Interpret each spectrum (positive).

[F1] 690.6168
[81.0706]=14 [C6H9+]
[83.0863]=9 [C6H11+]
[95.0861]=18 [C7H11+]
[107.0860]=7 [C8H11+]
[109.1018]=18 [C8H13+]
[121.1018]=9 [C9H13+]
[123.1174]=7 [C9H15+]
[135.1170]=16 [C10H15+]
[147.1171]=27 [C11H15+]
[149.1327]=7 [C11H17+]
[161.1326]=23 [C12H17+]
[175.1484]=8 [C13H19+]
[369.3520]=100
[370.3550]=15
-> The ion is C45H81NNaO2+. Another ion of the same compound would help confirm this. Estimated probability 0.94. It comes off at 813 s.

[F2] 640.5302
[59.0613]=34
[81.0709]=8 [C6H9+]
[88.1127]=67
[89.1162]=6
[91.9296]=8
[95.0865]=6 [C7H11+]
[109.1025]=6 [C8H13+]
[147.1174]=7 [C11H15+]
[189.1129]=5 [C9H17O4+]
[189.1658]=5 [C14H21+]
[227.1296]=14 [C12H19O4+]
[369.3529]=85 [C27H45+]
[370.3577]=15
[640.5305]=100 [C41H70NO4+ (precursor)]
-> The ion is C41H70NO4+. Estimated probability 0.90. It comes off at 558 s.

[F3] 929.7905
[67.0551]=30 [C5H7+]
[69.0708]=16 [C5H9+]
[79.0549]=15 [C6H7+]
[81.0706]=29 [C6H9+]
[83.0863]=21 [C6H11+]
[88.1128]=100 [C5H14N+]
[93.0704]=15 [C7H9+]
[95.0861]=33 [C7H11+]
[107.0864]=11 [C8H11+]
[109.1017]=15 [C8H13+]
[135.1177]=13 [C10H15+]
[293.2116]=37 [C18H29O3+]
[603.5349]=20
[631.4941]=40 [C39H67O6+]
-> The ion is C57H105N2O7+. Another ion of the same compound would help confirm this. Estimated probability 0.90. It comes off at 699 s.

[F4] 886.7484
[67.0551]=25 [C5H7+]
[69.0708]=19 [C5H9+]
[79.0551]=19 [C6H7+]
[81.0707]=31 [C6H9+]
[93.0706]=26 [C7H9+]
[95.0863]=24 [C7H11+]
[105.0705]=15 [C8H9+]
[107.0861]=19 [C8H11+]
[151.1120]=20 [C10H15O+]
[277.2166]=100 [C18H29O2+]
[575.5045]=32 [C37H67O4+]
[589.4836]=28 [C37H65O5+]
[613.4841]=35 [C39H65O5+]
[615.4992]=16 [C39H67O5+]
-> Tentative composition C55H100NO7+. It comes off at 706 s.

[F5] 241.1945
[81.0709]=5 [C6H9+]
[117.0703]=13 [C9H9+]
[129.0702]=13 [C10H9+]
[131.0858]=14 [C10H11+]
[143.0858]=15 [C11H11+ (loss of C7H14)]
[147.1168]=6 [C11H15+ (loss of C7H10)]
[157.1015]=6 [C12H13+ (loss of C6H12)]
[159.1171]=5 [C12H15+ (loss of C6H10)]
[161.1331]=5 [C12H17+ (loss of C6H8)]
[171.1170]=16 [C13H15+ (loss of C5H10)]
[173.1327]=25 [C13H17+ (loss of C5H8)]
[185.1329]=30 [C14H17+ (loss of C4H8)]
[199.1484]=25 [C15H19+ (loss of C3H6)]
[241.1952]=100 [C18H25+ (precursor)]
-> The ion is C18H25+. Estimated probability 0.99. It comes off at 709 s.

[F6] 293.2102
[67.0551]=15 [C5H7+]
[71.0864]=14 [C5H11+]
[81.0706]=17 [C6H9+]
[93.0705]=11 [C7H9+]
[95.0498]=74 [C6H7O+]
[95.0861]=17 [C7H11+]
[99.0812]=10 [C6H11O+]
[109.0653]=10 [C7H9O+]
[151.1120]=43 [C10H15O+]
[165.1275]=24 [C11H17O+]
[177.1275]=10 [C12H17O+]
[223.1328]=8 [C13H19O3+ (loss of C5H10)]
[275.2008]=19 [C18H27O2+ (loss of H2O)]
[293.2113]=100 [C18H29O3+ (precursor)]
-> The ion is C18H29O3+. Estimated probability 1.00. It comes off at 655 s.

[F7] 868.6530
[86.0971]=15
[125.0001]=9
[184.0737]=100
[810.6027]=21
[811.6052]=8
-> No confident match or formula. It comes off at 534 s.

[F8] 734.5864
[81.0707]=16 [C6H9+]
[83.0863]=8 [C6H11+]
[88.1128]=11 [C5H14N+]
[95.0862]=18 [C7H11+]
[107.0861]=8 [C8H11+]
[109.1017]=17 [C8H13+]
[133.1014]=8 [C10H13+]
[135.1172]=16 [C10H15+]
[147.1171]=25 [C11H15+]
[149.1327]=10 [C11H17+]
[161.1327]=21 [C12H17+]
[175.1485]=10 [C13H19+]
[369.3521]=100
[370.3554]=21
-> The ion is C42H81NNaO7+. Another ion of the same compound would help confirm this. Estimated probability 0.92. It comes off at 684 s.

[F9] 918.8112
[67.0551]=60 [C5H7+]
[69.0706]=44 [C5H9+]
[79.0550]=43 [C6H7+]
[81.0707]=75 [C6H9+]
[93.0706]=64 [C7H9+]
[95.0862]=75 [C7H11+]
[107.0862]=40 [C8H11+]
[121.1016]=41 [C9H13+]
[243.2112]=39 [C18H27+]
[261.2215]=100 [C18H29O+]
[599.5042]=68
[601.5200]=61 [C39H69O4+]
[605.5518]=61 [C39H73O4+]
[883.7759]=55 [C57H103O6+ (loss of H2O + NH3)]
-> The ion is C57H108NO7+. Estimated probability 0.96. It comes off at 732 s.

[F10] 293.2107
[55.0188]=18 [C3H3O+]
[67.0552]=20 [C5H7+]
[69.0707]=15 [C5H9+]
[79.0550]=15 [C6H7+]
[81.0707]=26 [C6H9+]
[93.0705]=20 [C7H9+]
[95.0498]=26 [C6H7O+]
[95.0862]=21 [C7H11+]
[107.0861]=15 [C8H11+]
[109.1018]=16 [C8H13+]
[125.0966]=38 [C8H13O+]
[151.1121]=38 [C10H15O+]
[275.2010]=45 [C18H27O2+ (loss of H2O)]
[293.2115]=100 [C18H29O3+ (precursor)]
-> The ion is C18H29O3+. Estimated probability 1.00. It comes off at 691 s.

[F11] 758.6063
[86.0971]=16 [C5H12N+]
[125.0002]=10 [C2H6O4P+]
[184.0736]=100
[758.5991]=9
-> The ion is C43H85NO7P+. Class: Glycerophospholipids. Estimated probability 0.99. It comes off at 557 s.

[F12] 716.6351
[69.0707]=9 [C5H9+]
[81.0707]=16 [C6H9+]
[83.0863]=10 [C6H11+]
[95.0862]=20 [C7H11+]
[109.1017]=20 [C8H13+]
[121.1015]=9 [C9H13+]
[133.1017]=9 [C10H13+]
[135.1172]=17 [C10H15+]
[147.1170]=27 [C11H15+]
[149.1328]=9 [C11H17+]
[161.1327]=21 [C12H17+]
[175.1483]=10 [C13H19+]
[369.3521]=100
[370.3548]=21
-> The ion is C47H83NNaO2+. Another ion of the same compound would help confirm this. Estimated probability 0.93. It comes off at 789 s.

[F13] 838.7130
[59.0613]=34
[67.0551]=100 [C5H7+]
[69.0707]=58 [C5H9+]
[71.0500]=72 [C4H7O+]
[81.0707]=72 [C6H9+]
[83.0863]=49 [C6H11+]
[95.0862]=80 [C7H11+]
[109.1018]=96 [C8H13+]
[121.1016]=37 [C9H13+]
[475.3794]=53
[493.3896]=42 [C30H53O5+]
[507.4058]=95 [C31H55O5+]
[603.5355]=35 [C39H71O4+]
[757.6349]=51 [C48H85O6+ (loss of C2H11NO2)]
-> The ion is C50H96NO8+. Estimated probability 0.92. It comes off at 691 s.

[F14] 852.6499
[81.0707]=20 [C6H9+]
[86.0972]=11 [C5H12N+]
[93.0706]=12 [C7H9+]
[95.0861]=21 [C7H11+]
[109.1015]=24 [C8H13+]
[127.0161]=22 [C2H8O4P+]
[147.1168]=23 [C11H15+]
[161.1328]=24 [C12H17+]
[184.0738]=58
[277.2173]=27 [C18H29O2+]
[295.2271]=32 [C18H31O3+]
[369.3525]=100 [C27H45+]
[370.3558]=16
[421.2351]=14 [C20H38O7P+]
-> Level 4: C49H91NO8P+. It comes off at 601 s.

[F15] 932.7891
[67.0551]=60 [C5H7+]
[69.0707]=41 [C5H9+]
[79.0550]=29 [C6H7+]
[81.0707]=78 [C6H9+]
[83.0863]=35 [C6H11+]
[93.0706]=40 [C7H9+]
[95.0862]=72 [C7H11+]
[109.1017]=40 [C8H13+]
[121.1015]=34 [C9H13+]
[277.2163]=30 [C18H29O2+]
[491.3740]=38 [C30H51O5+]
[603.5353]=39 [C39H71O4+]
[615.4984]=100 [C39H67O5+]
[773.6291]=45 [C48H85O7+]
-> The ion is C57H106NO8+. Estimated probability 0.96. It comes off at 682 s.

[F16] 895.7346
[67.0551]=8 [C5H7+]
[69.0707]=7 [C5H9+]
[71.0864]=6 [C5H11+]
[79.0550]=4 [C6H7+]
[81.0707]=13 [C6H9+]
[83.0863]=6 [C6H11+]
[93.0705]=5 [C7H9+]
[95.0861]=11 [C7H11+]
[109.1016]=6 [C8H13+]
[317.2093]=4 [C18H30NaO3+]
[319.2246]=7 [C18H32NaO3+]
[613.4825]=11
[639.4969]=7 [C39H68NaO5+]
[895.7356]=100 [C55H100NaO7+ (precursor)]
-> Tentative composition C55H100NaO7+. It comes off at 716 s.

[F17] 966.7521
[67.0551]=53 [C5H7+]
[69.0707]=36 [C5H9+]
[74.0972]=23 [C4H12N+]
[81.0707]=61 [C6H9+]
[83.0863]=42 [C6H11+]
[93.0706]=28 [C7H9+]
[95.0862]=65 [C7H11+]
[109.1017]=52 [C8H13+]
[493.3890]=41
[567.3811]=35 [C37H52NaO3+]
[603.5352]=78
[604.5396]=29
[667.4706]=100 [C43H64NaO4+]
[668.4745]=27
-> The ion is C61H101NNaO6+. Another ion of the same compound would help confirm this. Estimated probability 0.92. It comes off at 692 s.

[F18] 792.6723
[59.0613]=48
[67.0551]=43 [C5H7+]
[69.0707]=19 [C5H9+]
[81.0706]=25 [C6H9+]
[83.0863]=20 [C6H11+]
[88.1128]=22
[93.0706]=14 [C7H9+]
[95.0862]=27 [C7H11+]
[109.1017]=44 [C8H13+]
[135.1171]=18 [C10H15+]
[493.3897]=100 [C30H53O5+]
[494.3930]=18
[519.4060]=17 [C32H55O5+]
[603.5356]=19 [C39H71O4+]
-> The ion is C48H90NO7+. Estimated probability 0.97. It comes off at 674 s.

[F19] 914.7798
[67.0551]=67 [C5H7+]
[69.0707]=34 [C5H9+]
[79.0550]=39 [C6H7+]
[81.0706]=84 [C6H9+]
[93.0705]=59 [C7H9+]
[95.0861]=69 [C7H11+]
[107.0861]=36 [C8H11+]
[109.1017]=28 [C8H13+]
[121.1015]=35 [C9H13+]
[261.2215]=35 [C18H29O+]
[597.4886]=45 [C39H65O4+]
[599.5045]=28 [C39H67O4+]
[879.7444]=100 [C57H99O6+ (loss of H2O + NH3)]
[880.7480]=43
-> The ion is C57H104NO7+. Estimated probability 0.96. It comes off at 699 s.

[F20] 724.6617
[59.0613]=48
[81.0706]=16 [C6H9+]
[83.0863]=9 [C6H11+]
[88.1128]=22
[95.0862]=16 [C7H11+]
[109.1017]=14 [C8H13+]
[135.1172]=16 [C10H15+]
[147.1172]=22 [C11H15+]
[149.1328]=9 [C11H17+]
[161.1327]=20 [C12H17+]
[175.1484]=8 [C13H19+]
[367.3370]=9 [C27H43+]
[369.3520]=100 [C27H45+]
[370.3560]=19
-> The ion is C48H86NO3+. Estimated probability 0.92. It comes off at 774 s.

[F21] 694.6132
[59.0613]=11
[81.0706]=21 [C6H9+]
[83.0862]=12 [C6H11+]
[95.0861]=24 [C7H11+]
[109.1016]=20 [C8H13+]
[133.1014]=11 [C10H13+]
[135.1171]=18 [C10H15+]
[147.1170]=32 [C11H15+]
[161.1325]=23 [C12H17+]
[175.1482]=11 [C13H19+]
[367.3360]=25 [C27H43+]
[369.3518]=100 [C27H45+]
[370.3549]=17
[385.3466]=17 [C27H45O+]
-> C46H80NO3+; most likely C46H76O3 as [M+NH4]+. No structure assigned. Class: Steroids and steroid derivatives. Estimated probability 0.99. It comes off at 738 s.

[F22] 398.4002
[57.0707]=8 [C4H9+]
[58.0296]=5 [C2H4NO+]
[59.0611]=6
[71.0862]=8 [C5H11+]
[74.0971]=2 [C4H12N+]
[85.1018]=3 [C6H13+]
[88.0398]=8 [C3H6NO2+]
[88.1124]=2 [C5H14N+]
[90.0556]=21 [C3H8NO2+]
[155.9718]=1
[218.2772]=1
[257.8112]=2
[372.4188]=1
[398.3997]=100 [C25H52NO2+ (precursor)]
-> C25H52NO2+; most likely C25H51NO2 as [M+H]+. No structure assigned. Estimated probability 0.92. It comes off at 585 s.

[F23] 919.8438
[67.0551]=12 [C5H7+]
[69.0707]=16 [C5H9+]
[81.0708]=43 [C6H9+]
[83.0864]=15 [C6H11+]
[88.1127]=100 [C5H14N+]
[93.0704]=9 [C7H9+]
[95.0862]=24 [C7H11+]
[109.1013]=13 [C8H13+]
[291.9653]=8
[604.5360]=8 [C38H70NO4+]
[619.5566]=8
[620.5690]=13
[714.2355]=7
-> The ion is C57H111N2O6+. Another ion of the same compound would help confirm this. Estimated probability 0.96. It comes off at 812 s.

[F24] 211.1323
[67.0551]=21 [C5H7+]
[79.0550]=24 [C6H7+]
[81.0343]=100 [C5H5O+]
[81.0706]=29 [C6H9+]
[83.0499]=41 [C5H7O+]
[83.0863]=38 [C6H11+]
[91.0549]=26 [C7H7+]
[95.0498]=37 [C6H7O+]
[105.0705]=20 [C8H9+]
[119.0860]=20 [C9H11+ (loss of C3H8O3)]
[147.1171]=20 [C11H15+ (loss of CH2O2 + H2O)]
[157.1015]=21 [C12H13+ (loss of 3 H2O)]
[175.1119]=22 [C12H15O+ (loss of 2 H2O)]
[193.1227]=48 [C12H17O2+ (loss of H2O)]
-> The ion is C12H19O3+. Estimated probability 1.00. It comes off at 655 s.

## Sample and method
Organism or sample type: Homo sapiens
This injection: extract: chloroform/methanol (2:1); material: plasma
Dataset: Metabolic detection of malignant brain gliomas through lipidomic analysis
Tags: Malignant brain gliomas, Lipidomics
